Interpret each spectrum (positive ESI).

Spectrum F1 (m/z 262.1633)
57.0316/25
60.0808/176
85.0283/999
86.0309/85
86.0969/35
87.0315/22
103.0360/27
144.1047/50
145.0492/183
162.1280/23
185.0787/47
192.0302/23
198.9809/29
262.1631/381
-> [M+H]+ of CAR 5:0;O, C12H23NO5 (rule-based lipid annotation). Only the carbons, unsaturation and extra oxygens of the chain are known. Retention 2.9 min.
Fragment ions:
  262.1631 = precursor
  145.0492 = C6H9O4+ (loss of C6H15NO)
  85.0283 = C4H5O2+ (loss of C8H19NO3)
  60.0808 = C3H10N+

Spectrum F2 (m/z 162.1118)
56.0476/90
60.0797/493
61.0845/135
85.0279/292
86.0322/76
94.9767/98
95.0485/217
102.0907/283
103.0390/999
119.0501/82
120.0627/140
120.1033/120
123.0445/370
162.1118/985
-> Composition C7H16NO3+; not identified further. Confidence 1.00. Retention 2.3 min.
Fragment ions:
  162.1118 = precursor
  103.0390 = C4H7O3+ (loss of C3H9N)
  102.0907 = C5H12NO+ (loss of C2H4O2)
  95.0485 = C6H7O+ (loss of CH9NO2)
  85.0279 = C4H5O2+ (loss of C3H11NO)
  60.0797 = C3H10N+ (loss of C4H6O3)

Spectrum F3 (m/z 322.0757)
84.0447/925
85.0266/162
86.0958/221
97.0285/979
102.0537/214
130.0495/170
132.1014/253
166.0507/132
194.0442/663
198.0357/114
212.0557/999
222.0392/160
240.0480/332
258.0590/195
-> Ion C11H16NO10+, likely [M+H]+ of C11H15NO10; structure open. Confidence 0.94. Retention 2.5 min.
Fragment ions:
  258.0590 = C10H12NO7+ (loss of CH2O2 + H2O)
  222.0392 = C10H8NO5+ (loss of CH8O5)
  212.0557 = C9H10NO5+ (loss of C2H6O5)
  194.0442 = C9H8NO4+ (loss of C2H8O6)
  166.0507 = C8H8NO3+ (loss of C3H8O7)
  130.0495 = C5H8NO3+ (loss of C6H8O7)
  102.0537 = C4H8NO2+
  97.0285 = C5H5O2+
  86.0958 = C5H12N+
  84.0447 = C4H6NO+
Structure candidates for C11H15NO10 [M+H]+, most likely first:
  O=C(O)CCC(NC(=O)CC(O)(CC(=O)O)C(=O)O)C(=O)O, p=12%
  O=C(O)CCC(NC(=O)C(O)(CC(=O)O)CC(=O)O)C(=O)O, p=9%
  NC(CCC(=O)O)C(=O)OC(CC(=O)O)(CC(=O)O)C(=O)O, p=7%
  other, p=72%

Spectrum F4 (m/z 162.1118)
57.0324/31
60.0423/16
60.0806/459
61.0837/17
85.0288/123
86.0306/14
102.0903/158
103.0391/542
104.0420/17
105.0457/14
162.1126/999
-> Composition C7H16NO3+; not identified further. Confidence 1.00. Retention 1.2 min.
Fragment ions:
  162.1126 = precursor
  103.0391 = C4H7O3+ (loss of C3H9N)
  102.0903 = C5H12NO+ (loss of C2H4O2)
  85.0288 = C4H5O2+ (loss of C3H11NO)
  60.0806 = C3H10N+ (loss of C4H6O3)
  57.0324 = C3H5O+ (loss of C4H11NO2)

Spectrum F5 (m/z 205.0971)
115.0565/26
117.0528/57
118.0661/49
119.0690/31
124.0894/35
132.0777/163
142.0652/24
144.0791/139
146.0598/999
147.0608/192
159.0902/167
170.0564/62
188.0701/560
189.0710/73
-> C11H12N2O2, seen as [M+H]+. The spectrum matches Tryptophan, NC(Cc1c[nH]c2ccccc12)C(=O)O (MSI level 2). Ambiguous: O=C(O)CNCc1c[nH]c2ccccc12 fits too. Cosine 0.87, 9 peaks. Retention 5.2 min.
Fragment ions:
  188.0701 = C11H10NO2+ (loss of NH3)
  146.0598 = C9H8NO+ (loss of C2H5NO)
  142.0652 = C10H8N+ (loss of CH5NO2)
  118.0661 = C8H8N+ (loss of C3H5NO2)

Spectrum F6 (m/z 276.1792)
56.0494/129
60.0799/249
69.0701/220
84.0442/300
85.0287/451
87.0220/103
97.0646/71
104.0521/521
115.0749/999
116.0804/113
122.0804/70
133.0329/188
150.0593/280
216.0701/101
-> Fragments are those of a acylcarnitine. Mass fits CAR 6:0;O, C13H25NO5, as [M+H]+. Retention 3.8 min.
Fragment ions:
  122.0804 = C4H12NO3+ (loss of C9H14O2)
  115.0749 = C6H11O2+ (loss of C7H15NO3)
  97.0646 = C6H9O+ (loss of C7H17NO4)
  85.0287 = C4H5O2+ (loss of C9H21NO3)
  84.0442 = C4H6NO+ (loss of C9H20O4)
  69.0701 = C5H9+
  60.0799 = C3H10N+
  56.0494 = C3H6N+

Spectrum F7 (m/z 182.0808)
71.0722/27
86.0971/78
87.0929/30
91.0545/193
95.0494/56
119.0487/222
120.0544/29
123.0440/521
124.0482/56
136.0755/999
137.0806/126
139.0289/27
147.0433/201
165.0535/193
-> Putatively Tyrosine (C9H11NO3, [M+H]+): NC(Cc1ccc(O)cc1)C(=O)O Isomers are not excluded. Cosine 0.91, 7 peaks. Retention 1.7 min.
Fragment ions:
  165.0535 = C9H9O3+ (loss of NH3)
  147.0433 = C9H7O2+ (loss of H2O + NH3)
  136.0755 = C8H10NO+ (loss of CH2O2)
  123.0440 = C7H7O2+ (loss of C2H5NO)
  119.0487 = C8H7O+ (loss of CH5NO2)
  95.0494 = C6H7O+ (loss of C3H5NO2)
  91.0545 = C7H7+ (loss of C2H5NO3)

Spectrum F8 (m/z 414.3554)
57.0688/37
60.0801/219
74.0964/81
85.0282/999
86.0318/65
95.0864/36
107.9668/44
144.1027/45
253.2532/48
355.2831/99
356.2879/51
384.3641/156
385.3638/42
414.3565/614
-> [M+H]+ of CAR 17:0, C24H47NO4 (rule-based lipid annotation). Retention 16.1 min.
Fragment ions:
  414.3565 = precursor
  355.2831 = C21H39O4+ (loss of C3H9N)
  253.2532 = C17H33O+ (loss of C7H15NO3)
  144.1027 = C7H14NO2+
  85.0282 = C4H5O2+
  74.0964 = C4H12N+
  60.0801 = C3H10N+

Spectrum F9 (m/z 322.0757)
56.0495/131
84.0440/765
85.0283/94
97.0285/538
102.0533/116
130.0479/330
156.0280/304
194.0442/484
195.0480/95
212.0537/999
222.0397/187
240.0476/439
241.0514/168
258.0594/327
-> Ion C11H16NO10+, likely [M+H]+ of C11H15NO10; structure open. Likely class: Carboxylic acids and derivatives. Confidence 0.96. Retention 1.9 min.
Fragment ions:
  258.0594 = C10H12NO7+ (loss of CH2O2 + H2O)
  222.0397 = C10H8NO5+ (loss of CH8O5)
  212.0537 = C9H10NO5+ (loss of C2H6O5)
  194.0442 = C9H8NO4+ (loss of C2H8O6)
  156.0280 = C6H6NO4+ (loss of C5H10O6)
  97.0285 = C5H5O2+
  85.0283 = C4H5O2+
  84.0440 = C4H6NO+
  56.0495 = C3H6N+
Structure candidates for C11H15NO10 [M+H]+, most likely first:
  O=C(O)CCC(NC(=O)CC(O)(CC(=O)O)C(=O)O)C(=O)O, p=30%
  O=C(O)CCC(NC(=O)C(O)(CC(=O)O)CC(=O)O)C(=O)O, p=23%
  NC(CCC(=O)O)C(=O)OC(CC(=O)O)(CC(=O)O)C(=O)O, p=5%
  other, p=42%

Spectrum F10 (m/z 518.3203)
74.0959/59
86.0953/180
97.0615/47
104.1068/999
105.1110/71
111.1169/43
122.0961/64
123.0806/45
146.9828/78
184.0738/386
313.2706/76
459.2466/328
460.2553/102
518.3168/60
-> [M+Na]+ of C24H50NO7P. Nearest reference: LPC 16:0; the fit is partial. Branching and the place of the chain on the backbone are not determined. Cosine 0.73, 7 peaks. Retention 18.1 min.
Fragment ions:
  518.3168 = precursor
  459.2466 = C21H41NaO7P+ (loss of C3H9N)
  104.1068 = C5H14NO+
  86.0953 = C5H12N+

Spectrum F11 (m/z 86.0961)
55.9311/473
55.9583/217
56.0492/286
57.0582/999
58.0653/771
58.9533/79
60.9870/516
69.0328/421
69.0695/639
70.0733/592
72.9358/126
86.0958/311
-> Ion C5H12N+, likely [M+H]+ of C5H11N; structure open. Confidence 0.99. Retention 2.3 min.
Fragment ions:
  86.0958 = precursor
  69.0695 = C5H9+ (loss of NH3)
  58.0653 = C3H8N+ (loss of C2H4)
  56.0492 = C3H6N+ (loss of C2H6)
Structure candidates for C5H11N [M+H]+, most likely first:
  Piperidine, C1CCNCC1, p=30%
  Cyclopentylamine, NC1CCCC1, p=9%
  pent-1-en-2-amine, C=C(N)CCC, p=4%
  other, p=57%

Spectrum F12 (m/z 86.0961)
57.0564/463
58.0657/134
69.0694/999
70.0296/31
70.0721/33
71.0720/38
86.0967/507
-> Ion C5H12N+, likely [M+H]+ of C5H11N; structure open. Confidence 0.82. Retention 1.7 min.
Fragment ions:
  86.0967 = precursor
  69.0694 = C5H9+ (loss of NH3)
  58.0657 = C3H8N+ (loss of C2H4)

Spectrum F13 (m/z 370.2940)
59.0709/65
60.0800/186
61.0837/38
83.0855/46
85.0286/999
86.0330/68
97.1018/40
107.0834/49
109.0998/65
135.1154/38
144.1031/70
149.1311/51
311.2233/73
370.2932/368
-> Level 3: CAR 14:1 | C21H39NO4 | [M+H]+. The chain is known only by its carbons and double bonds. Retention 14.3 min.
Fragment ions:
  370.2932 = precursor
  311.2233 = C18H31O4+ (loss of C3H9N)
  149.1311 = C11H17+
  97.1018 = C7H13+
  85.0286 = C4H5O2+
  83.0855 = C6H11+
  60.0800 = C3H10N+

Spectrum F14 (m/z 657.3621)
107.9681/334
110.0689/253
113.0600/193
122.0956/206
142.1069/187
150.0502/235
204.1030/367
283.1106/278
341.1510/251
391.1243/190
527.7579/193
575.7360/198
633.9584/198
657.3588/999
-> Unknown. Retention 9.7 min.

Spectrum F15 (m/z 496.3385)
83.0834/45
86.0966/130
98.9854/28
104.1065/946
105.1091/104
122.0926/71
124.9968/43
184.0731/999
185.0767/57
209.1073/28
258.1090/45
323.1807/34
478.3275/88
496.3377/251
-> [M+H]+ of LPC 16:0, C24H50NO7P (rule-based lipid annotation). Retention 18.0 min.
Fragment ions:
  496.3377 = precursor
  478.3275 = C24H49NO6P+ (loss of H2O)
  258.1090 = C8H21NO6P+
  184.0731 = C5H15NO4P+
  104.1065 = C5H14NO+
  86.0966 = C5H12N+

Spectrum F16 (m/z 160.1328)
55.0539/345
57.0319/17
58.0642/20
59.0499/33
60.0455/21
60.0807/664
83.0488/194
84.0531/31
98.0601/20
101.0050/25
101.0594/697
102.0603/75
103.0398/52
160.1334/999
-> Composition C8H18NO2+; not identified further. Confidence 1.00. Retention 1.4 min.
Fragment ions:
  160.1334 = precursor
  101.0594 = C5H9O2+ (loss of C3H9N)
  83.0488 = C5H7O+ (loss of C3H11NO)
  60.0807 = C3H10N+ (loss of C5H8O2)
  59.0499 = C3H7O+ (loss of C5H11NO)
  55.0539 = C4H7+ (loss of C4H11NO2)

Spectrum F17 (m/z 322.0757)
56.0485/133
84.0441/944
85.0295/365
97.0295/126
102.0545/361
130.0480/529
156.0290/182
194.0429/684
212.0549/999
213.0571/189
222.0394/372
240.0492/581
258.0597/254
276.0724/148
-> Ion C11H16NO10+, likely [M+H]+ of C11H15NO10; structure open. Confidence 0.97. Retention 3.1 min.
Fragment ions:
  276.0724 = C10H14NO8+ (loss of CH2O2)
  258.0597 = C10H12NO7+ (loss of CH2O2 + H2O)
  240.0492 = C10H10NO6+ (loss of CH6O4)
  222.0394 = C10H8NO5+ (loss of CH8O5)
  212.0549 = C9H10NO5+ (loss of C2H6O5)
  156.0290 = C6H6NO4+ (loss of C5H10O6)
  102.0545 = C4H8NO2+
  97.0295 = C5H5O2+
  85.0295 = C4H5O2+
  84.0441 = C4H6NO+
  56.0485 = C3H6N+
Structure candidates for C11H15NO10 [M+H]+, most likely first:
  O=C(O)CCC(NC(=O)CC(O)(CC(=O)O)C(=O)O)C(=O)O, p=30%
  O=C(O)CCC(NC(=O)C(O)(CC(=O)O)CC(=O)O)C(=O)O, p=23%
  NC(CCC(=O)O)C(=O)OC(CC(=O)O)(CC(=O)O)C(=O)O, p=5%
  other, p=42%

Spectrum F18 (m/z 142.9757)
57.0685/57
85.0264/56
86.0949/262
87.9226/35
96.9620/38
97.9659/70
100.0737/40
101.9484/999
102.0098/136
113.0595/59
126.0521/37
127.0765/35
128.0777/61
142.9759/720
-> No annotation. Retention 4.8 min.

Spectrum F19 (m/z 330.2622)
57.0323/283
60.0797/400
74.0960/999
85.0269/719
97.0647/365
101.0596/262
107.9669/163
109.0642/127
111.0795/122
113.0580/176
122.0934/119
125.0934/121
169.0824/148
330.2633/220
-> Level 3: CAR 11:0 | C18H35NO4 | [M+H]+. Retention 13.3 min.
Fragment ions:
  330.2633 = precursor
  111.0795 = C7H11O+
  109.0642 = C7H9O+
  101.0596 = C5H9O2+
  97.0647 = C6H9O+
  74.0960 = C4H12N+
  60.0797 = C3H10N+
  57.0323 = C3H5O+

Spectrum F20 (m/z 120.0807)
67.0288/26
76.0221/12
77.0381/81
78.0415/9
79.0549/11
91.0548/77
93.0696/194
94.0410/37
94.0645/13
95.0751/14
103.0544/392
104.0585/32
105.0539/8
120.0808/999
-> Composition C8H10N+; not identified further. Confidence 1.00. Retention 3.9 min.
Fragment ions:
  120.0808 = precursor
  103.0544 = C8H7+ (loss of NH3)
  93.0696 = C7H9+ (loss of HCN)
  91.0548 = C7H7+ (loss of CH3N)
  77.0381 = C6H5+ (loss of C2H5N)

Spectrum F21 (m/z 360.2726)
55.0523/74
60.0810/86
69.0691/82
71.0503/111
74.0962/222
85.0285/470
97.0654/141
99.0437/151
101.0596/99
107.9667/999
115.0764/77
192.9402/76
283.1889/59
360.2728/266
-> CAR 12:0;O, C19H37NO5, [M+H]+; acylcarnitine by its class-specific fragments. Retention 12.8 min.
Fragment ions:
  360.2728 = precursor
  283.1889 = C16H27O4+ (loss of C3H11NO)
  115.0764 = C6H11O2+
  101.0596 = C5H9O2+
  99.0437 = C5H7O2+
  97.0654 = C6H9O+
  85.0285 = C4H5O2+
  74.0962 = C4H12N+
  69.0691 = C5H9+
  60.0810 = C3H10N+

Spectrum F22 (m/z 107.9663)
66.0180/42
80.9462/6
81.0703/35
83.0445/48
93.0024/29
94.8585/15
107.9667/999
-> Unknown. Retention 5.8 min.

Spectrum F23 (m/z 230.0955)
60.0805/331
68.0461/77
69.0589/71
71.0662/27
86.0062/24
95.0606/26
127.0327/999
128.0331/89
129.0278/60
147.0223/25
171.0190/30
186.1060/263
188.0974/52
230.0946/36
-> [M]+, C9H16N3O2S, C[N+](C)(C)C(Cc1c[nH]c(=S)[nH]1)C(=O)O, Ergothioneine [level 2]. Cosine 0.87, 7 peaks. Retention 1.4 min.
Fragment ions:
  230.0946 = precursor
  186.1060 = C8H16N3S+ (loss of CO2)
  127.0327 = C5H7N2S+ (loss of C4H9NO2)
  86.0062 = C3H4NS+ (loss of C6H12N2O2)
  60.0805 = C3H10N+ protonated trimethylamine

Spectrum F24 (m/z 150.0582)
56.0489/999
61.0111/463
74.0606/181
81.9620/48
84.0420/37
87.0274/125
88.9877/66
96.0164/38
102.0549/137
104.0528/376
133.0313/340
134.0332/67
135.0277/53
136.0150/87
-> Methionine, C5H11NO2S, [M+H]+, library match (level 2). SMILES CSCCC(N)C(=O)O No standard was run, so an isomer is possible. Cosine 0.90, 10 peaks. Retention 1.7 min.
Fragment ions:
  133.0313 = C5H9O2S+ (loss of NH3)
  104.0528 = C4H10NS+ (loss of CH2O2)
  102.0549 = C4H8NO2+ (loss of CH4S)
  87.0274 = C4H7S+ (loss of CH5NO2)
  74.0606 = C3H8NO+ (loss of C2H4OS)
  61.0111 = C2H5S+ (loss of C3H7NO2)
  56.0489 = C3H6N+ (loss of C2H6O2S)

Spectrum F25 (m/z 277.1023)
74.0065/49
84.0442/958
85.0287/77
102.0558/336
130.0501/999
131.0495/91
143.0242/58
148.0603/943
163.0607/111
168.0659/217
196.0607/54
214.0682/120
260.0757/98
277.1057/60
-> [M+H]+ of .gamma.-Glutamyl-L-glutamic Acid (C10H16N2O7); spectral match. NC(CCC(=O)NC(CCC(=O)O)C(=O)O)C(=O)O Regioisomers cannot be ruled out by MS2. Retention 1.6 min.
Fragment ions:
  277.1057 = precursor
  260.0757 = C10H14NO7+ (loss of NH3)
  196.0607 = C9H10NO4+ (loss of CH7NO3)
  168.0659 = C8H10NO3+ (loss of C2H7NO4)
  163.0607 = C6H11O5+ (loss of C4H6N2O2)
  148.0603 = C5H10NO4+ (piece *NC(CCC(=O)O)C(=O)O)
  131.0495 = C9H7O+ (loss of CH10N2O6)
  130.0501 = C5H8NO3+ (piece *C(=O)CCC(N)C(=O)O)
  102.0558 = C4H8NO2+ (piece *CCC(N)C(=O)O)
  85.0287 = C4H5O2+ (loss of C6H12N2O5)
  84.0442 = C4H6NO+ (loss of C6H11NO6)

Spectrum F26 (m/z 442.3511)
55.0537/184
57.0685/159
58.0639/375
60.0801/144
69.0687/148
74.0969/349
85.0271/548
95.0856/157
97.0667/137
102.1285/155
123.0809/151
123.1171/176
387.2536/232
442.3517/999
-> Lipid: CAR 18:1;O (C25H47NO5, [M+H]+). The places of the oxygens and of any double bond are not determined. Retention 15.4 min.
Fragment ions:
  442.3517 = precursor
  123.1171 = C9H15+
  123.0809 = C8H11O+
  102.1285 = C6H16N+
  95.0856 = C7H11+
  85.0271 = C4H5O2+
  74.0969 = C4H12N+
  69.0687 = C5H9+
  60.0801 = C3H10N+
  58.0639 = C3H8N+
  55.0537 = C4H7+

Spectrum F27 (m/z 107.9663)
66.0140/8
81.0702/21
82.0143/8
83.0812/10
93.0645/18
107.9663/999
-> Unassigned. Retention 14.0 min.

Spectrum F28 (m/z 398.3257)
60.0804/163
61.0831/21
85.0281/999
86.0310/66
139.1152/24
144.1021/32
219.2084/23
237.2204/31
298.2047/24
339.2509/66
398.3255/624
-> Fragments are those of a acylcarnitine. Mass fits CAR 16:1, C23H43NO4, as [M+H]+. Retention 15.2 min.
Fragment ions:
  398.3255 = precursor
  339.2509 = C20H35O4+ (loss of C3H9N)
  85.0281 = C4H5O2+
  60.0804 = C3H10N+

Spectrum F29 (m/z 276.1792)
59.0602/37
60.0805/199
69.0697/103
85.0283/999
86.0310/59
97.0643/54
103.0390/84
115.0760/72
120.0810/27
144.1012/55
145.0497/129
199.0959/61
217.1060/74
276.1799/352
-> [M+H]+ of CAR 6:0;O, C13H25NO5 (rule-based lipid annotation). Only the carbons, unsaturation and extra oxygens of the chain are known. Retention 4.6 min.
Fragment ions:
  276.1799 = precursor
  217.1060 = C10H17O5+ (loss of C3H9N)
  199.0959 = C10H15O4+ (loss of C3H11NO)
  145.0497 = C6H9O4+ (loss of C7H17NO)
  144.1012 = C7H14NO2+ (loss of C6H12O3)
  115.0760 = C6H11O2+ (loss of C7H15NO3)
  103.0390 = C4H7O3+ (loss of C9H19NO2)
  97.0643 = C6H9O+ (loss of C7H17NO4)
  85.0283 = C4H5O2+ (loss of C9H21NO3)
  69.0697 = C5H9+
  60.0805 = C3H10N+

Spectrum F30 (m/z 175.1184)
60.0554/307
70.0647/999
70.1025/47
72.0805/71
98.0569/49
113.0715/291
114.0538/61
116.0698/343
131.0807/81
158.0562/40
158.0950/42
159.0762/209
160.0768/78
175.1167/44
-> Level 3: C6H14N4O2 | [M+H]+ | Arginine or isomer | N=C(N)NCCCC(N)C(=O)O. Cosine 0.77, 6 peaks. Retention 1.2 min.
Fragment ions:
  116.0698 = C5H10NO2+ (loss of CH5N3)
  72.0805 = C4H10N+ (loss of C2H5N3O2)
  70.0647 = C4H8N+ (loss of C2H7N3O2)

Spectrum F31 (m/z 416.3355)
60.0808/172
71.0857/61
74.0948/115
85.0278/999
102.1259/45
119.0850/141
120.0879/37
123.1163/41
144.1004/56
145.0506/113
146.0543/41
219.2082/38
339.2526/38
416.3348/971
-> [M+H]+ of CAR 16:0;O, C23H45NO5 (rule-based lipid annotation). Retention 15.1 min.
Fragment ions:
  416.3348 = precursor
  145.0506 = C6H9O4+
  123.1163 = C9H15+
  119.0850 = C9H11+
  85.0278 = C4H5O2+
  71.0857 = C5H11+
  60.0808 = C3H10N+

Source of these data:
Organism listed for the study: Homo sapiens
MS platform: 6545 Q-TOF LC/MS
Preparation in this study: 5 million A549 cells extracted with cold methanol/water, lyophilized, redissolved in acetonitrile/water; Agilent 1290 UHPLC with Poroshell 120 SB-C18 column, Agilent 6545 Q-TOF.
Data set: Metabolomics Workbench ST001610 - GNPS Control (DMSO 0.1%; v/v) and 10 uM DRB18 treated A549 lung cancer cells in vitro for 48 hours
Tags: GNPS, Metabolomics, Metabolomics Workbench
